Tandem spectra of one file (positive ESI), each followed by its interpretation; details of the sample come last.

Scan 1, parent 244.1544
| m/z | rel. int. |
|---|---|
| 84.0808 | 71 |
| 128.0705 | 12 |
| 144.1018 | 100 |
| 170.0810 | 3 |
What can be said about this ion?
Level 2: Icaridin acid | C12H21NO4 | [M+H]+ | CCC(C)OC(=O)N1CCCCC1CC(=O)O. RT 455 s.

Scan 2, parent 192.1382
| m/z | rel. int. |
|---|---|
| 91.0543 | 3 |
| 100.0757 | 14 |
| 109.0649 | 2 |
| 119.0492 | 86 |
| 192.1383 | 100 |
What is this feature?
[M+H]+ of C12H17NO: DEET, CCN(CC)C(=O)c1cccc(C)c1. Class: Benzene and substituted derivatives. RT 456 s.
Possible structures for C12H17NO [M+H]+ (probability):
  DEET, CCN(CC)C(=O)c1cccc(C)c1: 0.94
  something else: 0.06

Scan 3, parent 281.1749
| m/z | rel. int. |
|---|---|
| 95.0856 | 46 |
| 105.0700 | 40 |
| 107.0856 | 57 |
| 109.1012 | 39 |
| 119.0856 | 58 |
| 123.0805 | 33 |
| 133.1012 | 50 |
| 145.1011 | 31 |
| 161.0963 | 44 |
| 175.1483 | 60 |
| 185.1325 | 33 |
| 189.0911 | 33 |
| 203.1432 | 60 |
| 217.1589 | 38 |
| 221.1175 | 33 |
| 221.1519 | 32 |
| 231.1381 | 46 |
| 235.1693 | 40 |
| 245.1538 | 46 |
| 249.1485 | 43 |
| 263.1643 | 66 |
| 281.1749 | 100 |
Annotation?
The ion is C16H25O4+. RT 461 s.

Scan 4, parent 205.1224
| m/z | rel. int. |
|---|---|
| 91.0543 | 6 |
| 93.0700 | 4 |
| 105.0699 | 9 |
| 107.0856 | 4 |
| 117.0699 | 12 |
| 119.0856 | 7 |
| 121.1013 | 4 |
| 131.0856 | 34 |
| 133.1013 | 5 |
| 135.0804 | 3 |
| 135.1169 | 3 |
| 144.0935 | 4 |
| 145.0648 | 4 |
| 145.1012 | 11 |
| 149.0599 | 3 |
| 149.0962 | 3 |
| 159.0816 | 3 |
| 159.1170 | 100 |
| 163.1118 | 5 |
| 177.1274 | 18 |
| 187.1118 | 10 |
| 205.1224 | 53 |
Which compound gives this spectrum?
The ion is C13H17O2+. RT 463 s.

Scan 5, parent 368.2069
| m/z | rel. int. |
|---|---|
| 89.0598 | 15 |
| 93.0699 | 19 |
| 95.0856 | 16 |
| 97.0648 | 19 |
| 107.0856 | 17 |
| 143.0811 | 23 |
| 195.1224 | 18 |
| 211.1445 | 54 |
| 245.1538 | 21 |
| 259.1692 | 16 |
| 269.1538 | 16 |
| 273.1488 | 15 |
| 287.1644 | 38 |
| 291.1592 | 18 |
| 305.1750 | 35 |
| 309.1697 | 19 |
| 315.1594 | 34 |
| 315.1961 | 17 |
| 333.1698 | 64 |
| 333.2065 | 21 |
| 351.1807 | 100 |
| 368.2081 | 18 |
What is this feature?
Fragment formulas: 351.1807 C19H27O6+, 333.1698 C19H25O5+, 315.1594 C19H23O4+, 305.1750 C18H25O4+, 287.1644 C18H23O3+, 245.1538 C16H21O2+. C19H30NO6+; most likely C19H26O6 as [M+NH4]+. No structure assigned. RT 464 s.

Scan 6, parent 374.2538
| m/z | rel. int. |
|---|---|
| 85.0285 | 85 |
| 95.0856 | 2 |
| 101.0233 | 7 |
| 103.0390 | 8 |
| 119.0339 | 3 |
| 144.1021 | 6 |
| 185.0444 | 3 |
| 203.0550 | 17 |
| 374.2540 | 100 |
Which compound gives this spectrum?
Fragments: 203.0550 C8H11O6+, 85.0285 C4H5O2+. CAR 12:1;O2, C19H35NO6, [M+H]+; acylcarnitine by its class-specific fragments. RT 466 s.

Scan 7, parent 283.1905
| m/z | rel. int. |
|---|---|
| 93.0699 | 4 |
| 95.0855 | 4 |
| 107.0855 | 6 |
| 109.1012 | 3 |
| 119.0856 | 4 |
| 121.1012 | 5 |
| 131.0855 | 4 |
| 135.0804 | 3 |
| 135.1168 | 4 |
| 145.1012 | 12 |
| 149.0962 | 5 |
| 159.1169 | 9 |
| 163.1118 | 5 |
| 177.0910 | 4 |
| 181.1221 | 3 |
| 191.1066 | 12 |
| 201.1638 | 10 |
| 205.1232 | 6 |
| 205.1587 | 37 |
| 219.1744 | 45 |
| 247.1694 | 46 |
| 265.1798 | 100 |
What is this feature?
C16H27O4+; most likely C16H26O4 as [M+H]+. No structure assigned. RT 468 s.

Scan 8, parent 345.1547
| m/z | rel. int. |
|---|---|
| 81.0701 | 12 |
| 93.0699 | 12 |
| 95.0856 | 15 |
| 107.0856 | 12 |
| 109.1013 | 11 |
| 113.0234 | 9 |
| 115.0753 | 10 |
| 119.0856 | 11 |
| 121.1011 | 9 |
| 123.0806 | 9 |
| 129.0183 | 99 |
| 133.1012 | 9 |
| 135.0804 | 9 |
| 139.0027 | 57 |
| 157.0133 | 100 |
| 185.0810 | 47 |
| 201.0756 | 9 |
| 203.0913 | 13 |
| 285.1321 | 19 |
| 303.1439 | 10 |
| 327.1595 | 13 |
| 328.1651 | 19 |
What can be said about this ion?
The ion is C16H25O8+. RT 471 s.

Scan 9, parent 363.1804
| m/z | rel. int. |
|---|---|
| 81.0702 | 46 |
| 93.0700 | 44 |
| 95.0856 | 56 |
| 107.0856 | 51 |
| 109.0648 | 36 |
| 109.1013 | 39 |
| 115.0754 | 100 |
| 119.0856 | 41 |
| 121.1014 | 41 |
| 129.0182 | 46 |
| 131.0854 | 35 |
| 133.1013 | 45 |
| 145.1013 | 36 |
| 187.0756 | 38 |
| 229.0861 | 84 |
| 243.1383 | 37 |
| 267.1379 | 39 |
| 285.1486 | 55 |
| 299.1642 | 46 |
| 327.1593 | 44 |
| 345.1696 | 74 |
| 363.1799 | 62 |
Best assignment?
C20H27O6+; most likely C20H26O6 as [M+H]+. No structure assigned. RT 474 s.

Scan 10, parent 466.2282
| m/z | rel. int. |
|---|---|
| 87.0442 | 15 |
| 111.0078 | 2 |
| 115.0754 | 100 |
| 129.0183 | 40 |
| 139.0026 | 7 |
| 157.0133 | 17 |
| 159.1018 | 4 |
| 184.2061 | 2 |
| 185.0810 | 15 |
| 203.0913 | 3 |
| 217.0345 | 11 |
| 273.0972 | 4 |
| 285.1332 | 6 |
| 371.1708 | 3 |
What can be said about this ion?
C20H36NO11+; most likely C20H32O11 as [M+NH4]+. No structure assigned. Class: Carboxylic acids and derivatives. RT 474 s.

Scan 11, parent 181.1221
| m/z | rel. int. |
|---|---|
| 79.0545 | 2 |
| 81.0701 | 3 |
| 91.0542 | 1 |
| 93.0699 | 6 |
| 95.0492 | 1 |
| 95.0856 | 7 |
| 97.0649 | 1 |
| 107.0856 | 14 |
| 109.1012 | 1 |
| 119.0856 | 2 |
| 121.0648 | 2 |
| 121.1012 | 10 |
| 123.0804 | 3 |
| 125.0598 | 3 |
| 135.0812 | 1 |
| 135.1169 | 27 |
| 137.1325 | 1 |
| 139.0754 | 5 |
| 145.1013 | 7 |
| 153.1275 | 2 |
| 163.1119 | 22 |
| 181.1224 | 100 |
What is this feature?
Neutral losses: H2O (water) to 163.1119, CH2O2 (formic acid (or H2O + CO)) to 135.1169, C3H6O2 (methyl acetate or propionic acid) to 107.0856. [M+H]+ of Dihydroactinidiolide (C11H16O2); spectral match. CC1(C)CCCC2(C)OC(=O)C=C12 Regioisomers cannot be ruled out by MS2. Belongs to Organoheterocyclic compounds > Benzofurans. RT 478 s.

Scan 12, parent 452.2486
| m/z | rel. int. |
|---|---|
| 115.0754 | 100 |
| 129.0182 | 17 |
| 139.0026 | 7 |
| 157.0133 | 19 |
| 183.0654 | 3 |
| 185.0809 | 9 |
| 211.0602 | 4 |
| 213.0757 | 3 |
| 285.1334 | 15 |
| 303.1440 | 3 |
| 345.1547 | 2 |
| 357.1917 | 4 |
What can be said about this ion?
C20H38NO10+; most likely C20H34O10 as [M+NH4]+. No structure assigned. Class: Carboxylic acids and derivatives. RT 480 s.

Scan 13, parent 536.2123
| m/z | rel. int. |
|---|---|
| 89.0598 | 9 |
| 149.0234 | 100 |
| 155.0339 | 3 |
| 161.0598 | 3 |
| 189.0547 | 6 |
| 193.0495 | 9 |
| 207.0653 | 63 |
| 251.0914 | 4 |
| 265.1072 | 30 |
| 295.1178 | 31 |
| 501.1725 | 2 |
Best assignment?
C26H34NO11+; most likely C26H30O11 as [M+NH4]+. No structure assigned. RT 481 s.

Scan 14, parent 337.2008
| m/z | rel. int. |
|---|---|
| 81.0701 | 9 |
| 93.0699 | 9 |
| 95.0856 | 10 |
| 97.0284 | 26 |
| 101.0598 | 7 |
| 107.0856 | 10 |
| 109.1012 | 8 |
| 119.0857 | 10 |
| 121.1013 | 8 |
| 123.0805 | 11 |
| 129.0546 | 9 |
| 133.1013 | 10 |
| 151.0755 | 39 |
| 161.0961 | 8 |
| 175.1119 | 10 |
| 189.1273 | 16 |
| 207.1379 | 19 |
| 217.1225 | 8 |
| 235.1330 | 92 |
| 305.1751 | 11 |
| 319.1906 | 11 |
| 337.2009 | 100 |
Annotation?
The ion is C19H29O5+. RT 481 s.

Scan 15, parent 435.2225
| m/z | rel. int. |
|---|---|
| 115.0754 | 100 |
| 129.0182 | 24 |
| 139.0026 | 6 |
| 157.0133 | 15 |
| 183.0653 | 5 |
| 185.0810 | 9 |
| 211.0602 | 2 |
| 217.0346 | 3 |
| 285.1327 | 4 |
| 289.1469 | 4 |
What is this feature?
C20H35O10+; most likely C20H34O10 as [M+H]+. No structure assigned. Class: Carboxylic acids and derivatives. RT 485 s.

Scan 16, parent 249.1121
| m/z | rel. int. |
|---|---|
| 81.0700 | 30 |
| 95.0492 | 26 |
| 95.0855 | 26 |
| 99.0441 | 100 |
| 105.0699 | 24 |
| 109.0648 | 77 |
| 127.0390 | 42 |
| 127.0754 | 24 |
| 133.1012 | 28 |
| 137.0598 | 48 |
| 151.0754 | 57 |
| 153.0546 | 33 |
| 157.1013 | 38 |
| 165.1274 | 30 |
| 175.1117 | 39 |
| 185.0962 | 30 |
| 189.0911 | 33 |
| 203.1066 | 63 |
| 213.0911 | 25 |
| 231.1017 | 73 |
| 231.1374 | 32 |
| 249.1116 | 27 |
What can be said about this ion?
The ion is C14H17O4+. RT 486 s.

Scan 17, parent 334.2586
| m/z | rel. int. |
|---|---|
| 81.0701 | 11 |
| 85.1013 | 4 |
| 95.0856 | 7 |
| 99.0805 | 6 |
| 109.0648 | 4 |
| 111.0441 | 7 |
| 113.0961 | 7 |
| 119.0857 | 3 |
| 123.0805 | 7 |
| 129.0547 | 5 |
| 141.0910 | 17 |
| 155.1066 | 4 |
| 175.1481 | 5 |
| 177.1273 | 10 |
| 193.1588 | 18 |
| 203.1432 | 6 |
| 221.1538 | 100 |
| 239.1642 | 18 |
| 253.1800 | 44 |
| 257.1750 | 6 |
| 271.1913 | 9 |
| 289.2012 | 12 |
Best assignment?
Assigned ions: 253.1800 C15H25O3+, 239.1642 C14H23O3+, 221.1538 C14H21O2+, 141.0910 C8H13O2+. C17H36NO5+; most likely C17H32O5 as [M+NH4]+. No structure assigned. RT 486 s.

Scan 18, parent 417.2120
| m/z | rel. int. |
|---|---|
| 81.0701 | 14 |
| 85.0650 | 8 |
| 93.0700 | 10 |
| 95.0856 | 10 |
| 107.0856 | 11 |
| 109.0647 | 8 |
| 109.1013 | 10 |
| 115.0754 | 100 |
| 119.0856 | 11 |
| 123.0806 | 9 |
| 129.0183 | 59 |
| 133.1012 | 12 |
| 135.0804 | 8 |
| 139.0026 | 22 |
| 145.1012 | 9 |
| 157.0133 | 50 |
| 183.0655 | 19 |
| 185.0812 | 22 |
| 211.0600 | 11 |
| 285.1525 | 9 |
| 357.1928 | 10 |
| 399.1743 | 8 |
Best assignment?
The ion is C20H33O9+. Class: Carboxylic acids and derivatives. RT 488 s.

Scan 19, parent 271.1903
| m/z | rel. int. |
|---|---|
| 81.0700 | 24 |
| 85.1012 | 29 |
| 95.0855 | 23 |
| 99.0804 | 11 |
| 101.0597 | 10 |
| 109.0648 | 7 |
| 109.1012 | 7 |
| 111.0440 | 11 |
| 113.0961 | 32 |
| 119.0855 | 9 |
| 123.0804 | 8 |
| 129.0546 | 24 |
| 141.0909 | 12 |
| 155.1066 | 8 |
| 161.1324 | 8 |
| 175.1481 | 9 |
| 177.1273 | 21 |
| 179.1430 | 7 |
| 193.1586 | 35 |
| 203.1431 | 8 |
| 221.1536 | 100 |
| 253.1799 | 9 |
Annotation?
Main product ions: 221.1536 C14H21O2+, 193.1586 C13H21O+, 113.0961 C7H13O+. C15H27O4+; most likely C15H26O4 as [M+H]+. No structure assigned. RT 490 s.

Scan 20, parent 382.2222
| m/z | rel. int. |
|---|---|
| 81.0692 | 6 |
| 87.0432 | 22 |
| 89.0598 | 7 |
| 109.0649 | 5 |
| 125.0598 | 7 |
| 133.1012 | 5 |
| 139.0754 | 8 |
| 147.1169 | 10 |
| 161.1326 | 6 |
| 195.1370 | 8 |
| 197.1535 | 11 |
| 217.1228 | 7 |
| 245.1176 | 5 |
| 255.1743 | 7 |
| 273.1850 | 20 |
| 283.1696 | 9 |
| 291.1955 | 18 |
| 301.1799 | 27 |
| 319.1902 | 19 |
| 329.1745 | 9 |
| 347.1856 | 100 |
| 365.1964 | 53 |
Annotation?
Assigned ions: 365.1964 C20H29O6+, 347.1856 C20H27O5+, 301.1799 C19H25O3+. C20H32NO6+; most likely C20H28O6 as [M+NH4]+. No structure assigned. RT 491 s.

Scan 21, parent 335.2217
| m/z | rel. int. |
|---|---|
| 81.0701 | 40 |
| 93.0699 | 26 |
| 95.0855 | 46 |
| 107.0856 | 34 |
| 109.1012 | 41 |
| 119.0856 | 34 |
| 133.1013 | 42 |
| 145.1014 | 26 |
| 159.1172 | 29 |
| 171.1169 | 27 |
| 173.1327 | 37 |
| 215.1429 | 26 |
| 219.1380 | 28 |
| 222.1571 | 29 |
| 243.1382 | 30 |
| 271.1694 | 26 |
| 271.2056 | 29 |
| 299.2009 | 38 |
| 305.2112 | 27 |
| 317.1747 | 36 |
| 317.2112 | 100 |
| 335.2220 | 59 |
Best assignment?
Assigned ions: 317.2112 C20H29O3+, 133.1013 C10H13+, 109.1012 C8H13+, 95.0855 C7H11+. The ion is C20H31O4+. RT 492 s.

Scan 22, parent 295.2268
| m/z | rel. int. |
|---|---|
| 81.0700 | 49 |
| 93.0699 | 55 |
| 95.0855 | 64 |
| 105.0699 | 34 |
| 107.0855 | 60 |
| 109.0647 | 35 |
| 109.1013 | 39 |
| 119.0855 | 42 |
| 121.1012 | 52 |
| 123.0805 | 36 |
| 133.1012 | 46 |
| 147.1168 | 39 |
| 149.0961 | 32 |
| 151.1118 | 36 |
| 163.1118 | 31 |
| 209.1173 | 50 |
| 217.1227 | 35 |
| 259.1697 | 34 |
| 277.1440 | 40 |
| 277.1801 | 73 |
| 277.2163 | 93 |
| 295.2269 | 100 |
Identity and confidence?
Peaks explained: 277.2163 C18H29O2+, 107.0855 C8H11+, 95.0855 C7H11+. The ion is C18H31O3+. RT 494 s.

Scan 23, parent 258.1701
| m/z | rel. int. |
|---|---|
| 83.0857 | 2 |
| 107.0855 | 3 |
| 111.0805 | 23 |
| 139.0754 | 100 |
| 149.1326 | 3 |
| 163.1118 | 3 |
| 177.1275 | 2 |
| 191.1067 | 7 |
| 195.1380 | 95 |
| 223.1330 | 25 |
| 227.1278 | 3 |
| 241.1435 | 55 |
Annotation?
Fragments: 241.1435 C13H21O4+, 223.1330 C13H19O3+, 195.1380 C12H19O2+, 191.1067 C12H15O2+, 139.0754 C8H11O2+, 111.0805 C7H11O+. The ion is C13H24NO4+. RT 496 s.

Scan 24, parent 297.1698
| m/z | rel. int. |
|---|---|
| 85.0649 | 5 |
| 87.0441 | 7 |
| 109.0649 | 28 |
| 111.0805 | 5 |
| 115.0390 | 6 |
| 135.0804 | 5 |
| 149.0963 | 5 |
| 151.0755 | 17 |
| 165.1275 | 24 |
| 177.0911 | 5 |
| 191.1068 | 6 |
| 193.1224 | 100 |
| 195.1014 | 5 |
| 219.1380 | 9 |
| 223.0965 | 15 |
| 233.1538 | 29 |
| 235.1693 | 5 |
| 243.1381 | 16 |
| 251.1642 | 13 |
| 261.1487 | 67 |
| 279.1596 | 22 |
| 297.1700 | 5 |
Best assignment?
The ion is C16H25O5+. RT 497 s.

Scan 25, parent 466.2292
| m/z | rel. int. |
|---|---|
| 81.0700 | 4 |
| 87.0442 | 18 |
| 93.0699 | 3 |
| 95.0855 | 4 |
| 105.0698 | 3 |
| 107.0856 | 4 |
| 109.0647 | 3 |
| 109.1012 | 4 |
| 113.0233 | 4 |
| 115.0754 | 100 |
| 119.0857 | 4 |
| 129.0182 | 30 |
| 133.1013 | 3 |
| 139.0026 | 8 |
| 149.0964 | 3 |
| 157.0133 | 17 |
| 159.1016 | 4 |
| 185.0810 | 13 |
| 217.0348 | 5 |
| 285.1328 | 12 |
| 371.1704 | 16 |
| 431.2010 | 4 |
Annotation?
Fragments: 129.0182 C5H5O4+, 115.0754 C6H11O2+, 87.0442 C4H7O2+. C20H36NO11+; most likely C20H32O11 as [M+NH4]+. No structure assigned. Class: Carboxylic acids and derivatives. RT 499 s.

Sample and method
Source given for the study: environmental samples
Instrument: Q Exactive
Study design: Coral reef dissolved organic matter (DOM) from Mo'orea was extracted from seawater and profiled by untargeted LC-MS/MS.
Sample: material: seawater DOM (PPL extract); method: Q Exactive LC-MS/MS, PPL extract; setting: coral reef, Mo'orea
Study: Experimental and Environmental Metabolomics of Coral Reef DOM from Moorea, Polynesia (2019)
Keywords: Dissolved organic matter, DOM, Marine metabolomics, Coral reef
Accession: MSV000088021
